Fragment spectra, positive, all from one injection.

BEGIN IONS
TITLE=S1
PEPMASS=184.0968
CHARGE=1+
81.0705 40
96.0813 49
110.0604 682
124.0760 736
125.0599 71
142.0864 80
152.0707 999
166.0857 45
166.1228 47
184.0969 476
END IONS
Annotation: Ion formula C9H14NO3+; adduct and structure open. Observed at 3.6 min.
Peaks: m/z 81.0705 C6H9+; m/z 96.0813 C6H10N+ (loss of C3H4O3); m/z 110.0604 C6H8NO+ (loss of C3H6O2); m/z 124.0760 C7H10NO+ (loss of C2H4O2); m/z 125.0599 C7H9O2+ (loss of C2H5NO); m/z 142.0864 C7H12NO2+ (loss of C2H2O); m/z 152.0707 C8H10NO2+ (loss of CH4O); m/z 166.0857 C9H12NO2+ (loss of H2O); m/z 184.0969 C9H14NO3+ precursor

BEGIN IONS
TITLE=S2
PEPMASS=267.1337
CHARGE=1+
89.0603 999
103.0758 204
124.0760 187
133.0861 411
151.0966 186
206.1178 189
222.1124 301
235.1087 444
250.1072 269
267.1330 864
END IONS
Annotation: Ion formula probably C13H19N2O4+. Observed at 3.6 min.
Peaks: m/z 89.0603 C4H9O2+; m/z 103.0758 C5H11O2+; m/z 124.0760 C7H10NO+; m/z 133.0861 C6H13O3+; m/z 151.0966 C6H15O4+; m/z 206.1178 C12H16NO2+ (loss of CH3NO2); m/z 222.1124 C12H16NO3+ (loss of CH3NO); m/z 235.1087 C12H15N2O3+ (loss of CH4O); m/z 250.1072 C13H16NO4+ (loss of NH3); m/z 267.1330 C13H19N2O4+ precursor

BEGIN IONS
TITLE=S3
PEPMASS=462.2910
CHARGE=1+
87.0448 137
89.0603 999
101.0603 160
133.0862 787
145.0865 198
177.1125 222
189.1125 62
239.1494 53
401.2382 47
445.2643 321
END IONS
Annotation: C19H44NO11+; most likely C19H40O11 as [M+NH4]+. No structure assigned. Likely class: Glycerolipids. Observed at 3.7 min.
Chance of each structure for C19H40O11 [M+NH4]+: OCCOCCOCCOCCOCC(O)COCCOCCOCCOCCO (in silico) (6%); OCCOCCOCCOCCOCCOCC(O)COCCOCCOCCO (in silico) (5%); none of these (89%)
Peaks: m/z 87.0448 C4H7O2+; m/z 89.0603 C4H9O2+; m/z 101.0603 C5H9O2+; m/z 133.0862 C6H13O3+; m/z 145.0865 C7H13O3+; m/z 177.1125 C8H17O4+; m/z 189.1125 C9H17O4+; m/z 239.1494 C10H23O6+; m/z 401.2382 C17H37O10+ (loss of C2H7NO); m/z 445.2643 C19H41O11+ (loss of NH3)

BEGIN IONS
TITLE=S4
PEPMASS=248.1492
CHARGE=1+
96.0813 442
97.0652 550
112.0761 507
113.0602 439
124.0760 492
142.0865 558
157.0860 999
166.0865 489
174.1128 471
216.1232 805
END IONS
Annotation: C11H22NO5+; most likely C11H21NO5 as [M+H]+. No structure assigned. Observed at 3.7 min.
Peaks: m/z 96.0813 C6H10N+; m/z 97.0652 C6H9O+; m/z 112.0761 C6H10NO+; m/z 113.0602 C6H9O2+; m/z 124.0760 C7H10NO+; m/z 142.0865 C7H12NO2+; m/z 157.0860 C8H13O3+ (loss of C3H9NO2); m/z 166.0865 C9H12NO2+ (loss of C2H10O3); m/z 174.1128 C8H16NO3+ (loss of C3H6O2); m/z 216.1232 C10H18NO4+ (loss of CH4O)

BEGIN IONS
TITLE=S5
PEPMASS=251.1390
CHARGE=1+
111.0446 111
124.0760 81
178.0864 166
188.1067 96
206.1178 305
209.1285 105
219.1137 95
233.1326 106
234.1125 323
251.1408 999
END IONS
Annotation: Ion formula C13H19N2O3+; adduct and structure open. Observed at 3.7 min.
Peaks: m/z 111.0446 C6H7O2+; m/z 124.0760 C7H10NO+; m/z 178.0864 C10H12NO2+ (loss of C3H7NO); m/z 188.1067 C12H14NO+ (loss of CH5NO2); m/z 206.1178 C12H16NO2+ (loss of CH3NO); m/z 209.1285 C11H17N2O2+ (loss of C2H2O); m/z 219.1137 C12H15N2O2+ (loss of CH4O); m/z 234.1125 C13H16NO3+ (loss of NH3); m/z 251.1408 C13H19N2O3+ precursor

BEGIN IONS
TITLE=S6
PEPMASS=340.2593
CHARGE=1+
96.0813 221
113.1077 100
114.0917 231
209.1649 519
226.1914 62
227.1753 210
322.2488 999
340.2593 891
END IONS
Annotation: Ion formula C18H34N3O3+; adduct and structure open. Likely class: Lactams. Observed at 3.7 min.
Peaks: m/z 96.0813 C6H10N+; m/z 113.1077 C6H13N2+; m/z 114.0917 C6H12NO+; m/z 209.1649 C12H21N2O+; m/z 226.1914 C12H24N3O+; m/z 227.1753 C12H23N2O2+; m/z 322.2488 C18H32N3O2+ (loss of H2O); m/z 340.2593 C18H34N3O3+ precursor

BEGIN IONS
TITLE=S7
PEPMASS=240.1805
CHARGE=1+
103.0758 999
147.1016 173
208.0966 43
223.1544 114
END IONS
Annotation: [M+NH4]+ of C10H22O5: Tetraglyme, COCCOCCOCCOCCOC. Likely class: Organooxygen compounds. Observed at 3.7 min.
Chance of each structure for C10H22O5 [M+NH4]+: Tetraglyme, COCCOCCOCCOCCOC (96%); none of these (4%)
Peaks: m/z 103.0758 C5H11O2+ (piece *CCOCCOC); m/z 147.1016 C7H15O3+ (piece *CCOCCOCCOC); m/z 223.1544 C10H23O5+ (loss of NH3)

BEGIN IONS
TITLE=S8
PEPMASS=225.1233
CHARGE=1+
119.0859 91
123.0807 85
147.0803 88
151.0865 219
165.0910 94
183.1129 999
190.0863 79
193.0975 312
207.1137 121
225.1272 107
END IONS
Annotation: C11H17N2O3+; most likely C11H16N2O3 as [M+H]+. No structure assigned. Observed at 3.7 min.
Peaks: m/z 119.0859 C9H11+; m/z 123.0807 C8H11O+; m/z 147.0803 C10H11O+ (loss of CH6N2O2); m/z 151.0865 C8H11N2O+ (loss of C3H6O2); m/z 165.0910 C10H13O2+ (loss of CH4N2O); m/z 183.1129 C9H15N2O2+ (loss of C2H2O); m/z 190.0863 C11H12NO2+ (loss of H2O + NH3); m/z 193.0975 C10H13N2O2+ (loss of CH4O); m/z 207.1137 C11H15N2O2+ (loss of H2O)

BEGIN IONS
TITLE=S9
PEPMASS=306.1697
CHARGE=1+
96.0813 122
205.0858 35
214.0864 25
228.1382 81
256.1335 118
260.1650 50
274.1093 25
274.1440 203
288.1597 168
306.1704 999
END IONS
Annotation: C17H24NO4+; most likely C17H23NO4 as [M+H]+. No structure assigned. Observed at 3.7 min.
Peaks: m/z 96.0813 C6H10N+; m/z 205.0858 C12H13O3+; m/z 228.1382 C15H18NO+ (loss of C2H6O3); m/z 256.1335 C16H18NO2+ (loss of CH6O2); m/z 260.1650 C16H22NO2+ (loss of CH2O2); m/z 274.1440 C16H20NO3+ (loss of CH4O); m/z 288.1597 C17H22NO3+ (loss of H2O); m/z 306.1704 C17H24NO4+ precursor

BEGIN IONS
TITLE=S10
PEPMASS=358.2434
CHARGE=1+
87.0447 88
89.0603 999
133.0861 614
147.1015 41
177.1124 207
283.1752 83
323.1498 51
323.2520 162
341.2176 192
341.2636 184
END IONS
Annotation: C15H36NO8+; most likely C15H32O8 as [M+NH4]+. No structure assigned. Likely class: Organooxygen compounds. Observed at 3.8 min.
Chance of each structure for C15H32O8 [M+NH4]+: COCCOCCOCCOCCOCCOCCOCCO (30%); OCCCOCCOCCOCCOCCOCCOCCO (19%); CC(O)COCCOCCOCCOCCOCCOCCO (17%); CC(CO)OCCOCCOCCOCCOCCOCCO (in silico) (3%); none of these (31%)
Peaks: m/z 87.0447 C4H7O2+; m/z 89.0603 C4H9O2+; m/z 133.0861 C6H13O3+; m/z 147.1015 C7H15O3+; m/z 177.1124 C8H17O4+; m/z 283.1752 C12H27O7+ (loss of C3H9NO); m/z 341.2176 C15H33O8+ (loss of NH3)

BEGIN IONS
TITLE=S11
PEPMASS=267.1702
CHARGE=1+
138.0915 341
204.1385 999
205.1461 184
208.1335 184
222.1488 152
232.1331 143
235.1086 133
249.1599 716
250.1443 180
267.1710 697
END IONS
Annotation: Ion formula C14H23N2O3+; adduct and structure open. Observed at 3.8 min.
Peaks: m/z 138.0915 C8H12NO+; m/z 204.1385 C13H18NO+ (loss of CH5NO2); m/z 205.1461 C13H19NO+•; m/z 208.1335 C12H18NO2+ (loss of C2H5NO); m/z 222.1488 C13H20NO2+ (loss of CH3NO); m/z 232.1331 C14H18NO2+ (loss of H2O + NH3); m/z 249.1599 C14H21N2O2+ (loss of H2O); m/z 250.1443 C14H20NO3+ (loss of NH3); m/z 267.1710 C14H23N2O3+ precursor

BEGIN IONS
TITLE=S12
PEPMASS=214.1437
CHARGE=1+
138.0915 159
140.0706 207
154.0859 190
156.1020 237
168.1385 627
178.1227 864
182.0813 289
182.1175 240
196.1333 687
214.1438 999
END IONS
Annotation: C11H20NO3+; most likely C11H19NO3 as [M+H]+. No structure assigned. Observed at 3.8 min.
Peaks: m/z 138.0915 C8H12NO+ (loss of C3H8O2); m/z 140.0706 C7H10NO2+ (loss of C4H10O); m/z 154.0859 C8H12NO2+ (loss of C3H8O); m/z 156.1020 C8H14NO2+ (loss of C3H6O); m/z 168.1385 C10H18NO+ (loss of CH2O2); m/z 178.1227 C11H16NO+ (loss of 2 H2O); m/z 182.1175 C10H16NO2+ (loss of CH4O); m/z 196.1333 C11H18NO2+ (loss of H2O); m/z 214.1438 C11H20NO3+ precursor

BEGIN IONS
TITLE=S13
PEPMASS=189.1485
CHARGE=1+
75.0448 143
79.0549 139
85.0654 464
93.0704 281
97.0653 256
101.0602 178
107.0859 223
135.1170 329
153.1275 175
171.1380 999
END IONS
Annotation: Ion formula C10H21O3+; adduct and structure open. Observed at 3.8 min.
Peaks: m/z 75.0448 C3H7O2+; m/z 79.0549 C6H7+; m/z 85.0654 C5H9O+; m/z 93.0704 C7H9+ (loss of C3H12O3); m/z 97.0653 C6H9O+ (loss of C4H12O2); m/z 101.0602 C5H9O2+ (loss of C5H12O); m/z 107.0859 C8H11+ (loss of C2H10O3); m/z 135.1170 C10H15+ (loss of 3 H2O); m/z 153.1275 C10H17O+ (loss of 2 H2O); m/z 171.1380 C10H19O2+ (loss of H2O)

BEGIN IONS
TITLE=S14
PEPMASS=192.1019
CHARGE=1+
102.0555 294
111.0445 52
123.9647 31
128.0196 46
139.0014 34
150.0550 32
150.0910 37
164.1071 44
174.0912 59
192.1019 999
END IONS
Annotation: Ion formula C11H14NO2+; adduct and structure open. Observed at 3.8 min.
Peaks: m/z 102.0555 C4H8NO2+ (loss of C7H6); m/z 111.0445 C6H7O2+ (loss of C5H7N); m/z 150.0550 C8H8NO2+ (loss of C3H6); m/z 150.0910 C9H12NO+ (loss of C2H2O); m/z 164.1071 C10H14NO+ (loss of CO); m/z 174.0912 C11H12NO+ (loss of H2O); m/z 192.1019 C11H14NO2+ precursor

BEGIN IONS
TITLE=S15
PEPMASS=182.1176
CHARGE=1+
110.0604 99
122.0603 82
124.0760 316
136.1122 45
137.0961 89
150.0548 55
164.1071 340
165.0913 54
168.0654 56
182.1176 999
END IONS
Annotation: Ion formula C10H16NO2+; adduct and structure open. May be an in-source fragment of S12. Observed at 3.8 min.
Peaks: m/z 110.0604 C6H8NO+ (loss of C4H8O); m/z 122.0603 C7H8NO+ (loss of C3H8O); m/z 124.0760 C7H10NO+ (loss of C3H6O); m/z 136.1122 C9H14N+ (loss of CH2O2); m/z 137.0961 C9H13O+ (loss of CH3NO); m/z 164.1071 C10H14NO+ (loss of H2O); m/z 165.0913 C10H13O2+ (loss of NH3); m/z 182.1176 C10H16NO2+ precursor

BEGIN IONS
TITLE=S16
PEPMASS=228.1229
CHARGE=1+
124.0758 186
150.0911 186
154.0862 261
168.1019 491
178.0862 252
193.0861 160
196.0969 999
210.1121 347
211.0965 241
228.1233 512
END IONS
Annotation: Ion formula C11H18NO4+; adduct and structure open. Observed at 3.8 min.
Peaks: m/z 124.0758 C7H10NO+; m/z 150.0911 C9H12NO+ (loss of C2H6O3); m/z 154.0862 C8H12NO2+ (loss of C3H6O2); m/z 168.1019 C9H14NO2+ (loss of C2H4O2); m/z 178.0862 C10H12NO2+ (loss of CH6O2); m/z 193.0861 C11H13O3+ (loss of H2O + NH3); m/z 196.0969 C10H14NO3+ (loss of CH4O); m/z 210.1121 C11H16NO3+ (loss of H2O); m/z 211.0965 C11H15O4+ (loss of NH3); m/z 228.1233 C11H18NO4+ precursor

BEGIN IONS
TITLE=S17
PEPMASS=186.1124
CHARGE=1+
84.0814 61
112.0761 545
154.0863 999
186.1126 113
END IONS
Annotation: Ion formula C9H16NO3+; adduct and structure open. Observed at 3.8 min.
Peaks: m/z 84.0814 C5H10N+; m/z 112.0761 C6H10NO+ (loss of C3H6O2); m/z 154.0863 C8H12NO2+ (loss of CH4O); m/z 186.1126 C9H16NO3+ precursor

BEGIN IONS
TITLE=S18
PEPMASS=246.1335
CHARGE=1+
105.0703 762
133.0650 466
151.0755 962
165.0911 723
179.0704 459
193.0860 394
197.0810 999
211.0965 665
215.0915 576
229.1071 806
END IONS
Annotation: Ion formula C11H20NO5+; adduct and structure open. Observed at 3.8 min.
Peaks: m/z 105.0703 C8H9+; m/z 133.0650 C9H9O+; m/z 151.0755 C9H11O2+ (loss of C2H9NO3); m/z 165.0911 C10H13O2+ (loss of CH7NO3); m/z 179.0704 C10H11O3+ (loss of CH9NO2); m/z 193.0860 C11H13O3+ (loss of 2 H2O + NH3); m/z 197.0810 C10H13O4+ (loss of CH7NO); m/z 211.0965 C11H15O4+ (loss of H2O + NH3); m/z 215.0915 C10H15O5+ (loss of CH5N); m/z 229.1071 C11H17O5+ (loss of NH3)

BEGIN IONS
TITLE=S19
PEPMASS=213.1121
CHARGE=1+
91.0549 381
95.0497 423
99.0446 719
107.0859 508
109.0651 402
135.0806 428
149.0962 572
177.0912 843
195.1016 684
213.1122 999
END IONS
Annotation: C11H17O4+; most likely C11H16O4 as [M+H]+. No structure assigned. Observed at 3.8 min.
Chance of each structure for C11H16O4 [M+H]+: 1-(2-methyl-5-oxooxolan-2-yl)hexane-2,5-dione, CC(=O)CCC(=O)CC1(C)CCC(=O)O1 (28%); 4-[(2-methyl-5-oxooxolan-2-yl)methyl]pent-4-enoic acid, C=C(CCC(=O)O)CC1(C)CCC(=O)O1 (4%); none of these (68%)
Peaks: m/z 91.0549 C7H7+; m/z 95.0497 C6H7O+; m/z 99.0446 C5H7O2+; m/z 107.0859 C8H11+; m/z 109.0651 C7H9O+; m/z 135.0806 C9H11O+ (loss of C2H6O3); m/z 149.0962 C10H13O+ (loss of CH2O2 + H2O); m/z 177.0912 C11H13O2+ (loss of 2 H2O); m/z 195.1016 C11H15O3+ (loss of H2O); m/z 213.1122 C11H17O4+ precursor

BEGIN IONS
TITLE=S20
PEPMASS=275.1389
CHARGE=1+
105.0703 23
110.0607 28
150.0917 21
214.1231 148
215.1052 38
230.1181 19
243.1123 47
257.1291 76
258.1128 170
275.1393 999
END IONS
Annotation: Ion formula C15H19N2O3+; adduct and structure open. Observed at 3.9 min.
Peaks: m/z 105.0703 C8H9+; m/z 110.0607 C6H8NO+; m/z 150.0917 C9H12NO+; m/z 214.1231 C14H16NO+ (loss of CH3NO2); m/z 230.1181 C14H16NO2+ (loss of CH3NO); m/z 257.1291 C15H17N2O2+ (loss of H2O); m/z 258.1128 C15H16NO3+ (loss of NH3); m/z 275.1393 C15H19N2O3+ precursor

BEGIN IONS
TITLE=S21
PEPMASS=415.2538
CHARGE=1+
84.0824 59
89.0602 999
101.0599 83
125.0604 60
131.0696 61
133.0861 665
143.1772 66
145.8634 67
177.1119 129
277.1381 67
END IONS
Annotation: [M+H]+ of C18H38O10: Nonaethylene glycol, OCCOCCOCCOCCOCCOCCOCCOCCOCCO. Likely class: Organooxygen compounds. Observed at 3.9 min.
Chance of each structure for C18H38O10 [M+H]+: Nonaethylene glycol, OCCOCCOCCOCCOCCOCCOCCOCCOCCO (90%); none of these (10%)
Peaks: m/z 89.0602 C4H9O2+ (piece *CCOCCO); m/z 101.0599 C5H9O2+; m/z 125.0604 C7H9O2+; m/z 131.0696 C6H11O3+; m/z 133.0861 C6H13O3+ (piece *CCOCCOCCO); m/z 177.1119 C8H17O4+ (piece *CCOCCOCCOCCO)

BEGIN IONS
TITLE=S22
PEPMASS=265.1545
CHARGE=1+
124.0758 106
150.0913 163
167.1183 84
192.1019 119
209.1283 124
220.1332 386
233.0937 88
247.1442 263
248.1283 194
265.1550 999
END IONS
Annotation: Ion formula C14H21N2O3+; adduct and structure open. Observed at 3.9 min.
Peaks: m/z 124.0758 C7H10NO+; m/z 150.0913 C9H12NO+; m/z 167.1183 C9H15N2O+ (loss of C5H6O2); m/z 192.1019 C11H14NO2+ (loss of C3H7NO); m/z 209.1283 C11H17N2O2+ (loss of C3H4O); m/z 220.1332 C13H18NO2+ (loss of CH3NO); m/z 247.1442 C14H19N2O2+ (loss of H2O); m/z 248.1283 C14H18NO3+ (loss of NH3); m/z 265.1550 C14H21N2O3+ precursor

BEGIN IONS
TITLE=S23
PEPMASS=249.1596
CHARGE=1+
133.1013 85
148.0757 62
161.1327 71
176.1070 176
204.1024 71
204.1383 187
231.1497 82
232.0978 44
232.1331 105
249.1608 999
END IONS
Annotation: Ion formula C14H21N2O2+; adduct and structure open. Observed at 3.9 min.
Peaks: m/z 133.1013 C10H13+; m/z 148.0757 C9H10NO+; m/z 161.1327 C12H17+ (loss of C2H4N2O2); m/z 176.1070 C11H14NO+ (loss of C3H7NO); m/z 204.1024 C12H14NO2+ (loss of C2H7N); m/z 204.1383 C13H18NO+ (loss of CH3NO); m/z 231.1497 C14H19N2O+ (loss of H2O); m/z 232.1331 C14H18NO2+ (loss of NH3); m/z 249.1608 C14H21N2O2+ precursor

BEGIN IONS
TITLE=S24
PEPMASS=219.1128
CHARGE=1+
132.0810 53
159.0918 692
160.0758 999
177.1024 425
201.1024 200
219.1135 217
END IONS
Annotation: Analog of C5:0 Serotonin (CCCCC(=O)NCCc1c[nH]c2ccc(O)cc12); mass difference -42.0470, -C3H6. (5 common, 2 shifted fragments) That gives C12H14N2O2 ([M+H]+). Treat the relationship as a lead only. Observed at 4.0 min.
Peaks: m/z 132.0810 C9H10N+ (loss of C3H5NO2); m/z 159.0918 C10H11N2+ (loss of C2H4O2); m/z 160.0758 C10H10NO+ (loss of C2H5NO); m/z 177.1024 C10H13N2O+ (loss of C2H2O); m/z 201.1024 C12H13N2O+ (loss of H2O); m/z 219.1135 C12H15N2O2+ precursor

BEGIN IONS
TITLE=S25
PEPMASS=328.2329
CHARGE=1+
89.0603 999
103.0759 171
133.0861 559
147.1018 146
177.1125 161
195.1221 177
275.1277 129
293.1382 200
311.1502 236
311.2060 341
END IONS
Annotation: C14H34NO7+; most likely C14H30O7 as [M+NH4]+. No structure assigned. Likely class: Organooxygen compounds. Observed at 4.0 min.
Chance of each structure for C14H30O7 [M+NH4]+: OCCCOCCOCCOCCOCCOCCCO (10%); OCCCOCCCOCCOCCOCCOCCO (in silico) (5%); CC(O)COC(C)COCCOCCOCCOCCO (in silico) (4%); none of these (81%)
Peaks: m/z 89.0603 C4H9O2+; m/z 103.0759 C5H11O2+; m/z 133.0861 C6H13O3+; m/z 147.1018 C7H15O3+; m/z 177.1125 C8H17O4+; m/z 311.2060 C14H31O7+ (loss of NH3)

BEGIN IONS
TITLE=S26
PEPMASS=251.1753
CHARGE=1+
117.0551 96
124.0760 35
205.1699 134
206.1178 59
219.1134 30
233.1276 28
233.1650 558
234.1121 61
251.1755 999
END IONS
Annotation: C14H23N2O2+; most likely C14H22N2O2 as [M+H]+. No structure assigned. Observed at 4.0 min.
Peaks: m/z 124.0760 C7H10NO+; m/z 205.1699 C13H21N2+ (loss of CH2O2); m/z 206.1178 C12H16NO2+ (loss of C2H7N); m/z 233.1650 C14H21N2O+ (loss of H2O); m/z 251.1755 C14H23N2O2+ precursor

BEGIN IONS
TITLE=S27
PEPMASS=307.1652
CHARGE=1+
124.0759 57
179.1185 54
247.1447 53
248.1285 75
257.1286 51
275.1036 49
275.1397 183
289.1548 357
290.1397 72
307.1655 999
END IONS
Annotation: Ion formula C16H23N2O4+; adduct and structure open. Observed at 4.0 min.
Peaks: m/z 124.0759 C7H10NO+; m/z 179.1185 C10H15N2O+; m/z 247.1447 C14H19N2O2+ (loss of C2H4O2); m/z 248.1285 C14H18NO3+ (loss of C2H5NO); m/z 257.1286 C15H17N2O2+ (loss of CH6O2); m/z 275.1397 C15H19N2O3+ (loss of CH4O); m/z 289.1548 C16H21N2O3+ (loss of H2O); m/z 290.1397 C16H20NO4+ (loss of NH3); m/z 307.1655 C16H23N2O4+ precursor

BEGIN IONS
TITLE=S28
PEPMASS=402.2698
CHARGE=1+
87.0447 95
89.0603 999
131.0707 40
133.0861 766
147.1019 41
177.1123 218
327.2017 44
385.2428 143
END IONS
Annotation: C17H40NO9+; most likely C17H36O9 as [M+NH4]+. No structure assigned. Likely class: Organooxygen compounds. Observed at 4.0 min.
Peaks: m/z 87.0447 C4H7O2+; m/z 89.0603 C4H9O2+; m/z 131.0707 C6H11O3+; m/z 133.0861 C6H13O3+; m/z 147.1019 C7H15O3+; m/z 177.1123 C8H17O4+; m/z 327.2017 C14H31O8+ (loss of C3H9NO); m/z 385.2428 C17H37O9+ (loss of NH3)

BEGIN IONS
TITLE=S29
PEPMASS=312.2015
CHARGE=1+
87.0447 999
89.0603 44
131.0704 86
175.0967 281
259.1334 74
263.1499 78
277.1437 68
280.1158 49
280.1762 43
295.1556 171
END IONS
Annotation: C13H30NO7+; most likely C13H26O7 as [M+NH4]+. No structure assigned. Observed at 4.0 min.
Peaks: m/z 87.0447 C4H7O2+; m/z 89.0603 C4H9O2+; m/z 131.0704 C6H11O3+; m/z 263.1499 C12H23O6+ (loss of CH7NO); m/z 280.1762 C12H26NO6+ (loss of CH4O)

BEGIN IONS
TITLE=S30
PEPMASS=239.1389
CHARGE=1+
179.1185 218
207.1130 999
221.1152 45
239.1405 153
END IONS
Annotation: C12H19N2O3+; most likely C12H18N2O3 as [M+H]+. No structure assigned. Observed at 4.0 min.
Peaks: m/z 179.1185 C10H15N2O+ (loss of C2H4O2); m/z 207.1130 C11H15N2O2+ (loss of CH4O); m/z 239.1405 C12H19N2O3+ precursor

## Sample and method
Source given for the study: environmental samples
Acquired on: Q Exactive
Preparation in this study: Solid-phase extraction (PPL) of seawater DOM; 2D-LC with first-dimension fractionation, then reversed-phase LC-MS/MS on Q Exactive, acidic and basic conditions.
Material: seawater dissolved organic matter
Method: acidic mobile phase
Setting: surface seawater, pier
Title: 2D-DOM I
Accession: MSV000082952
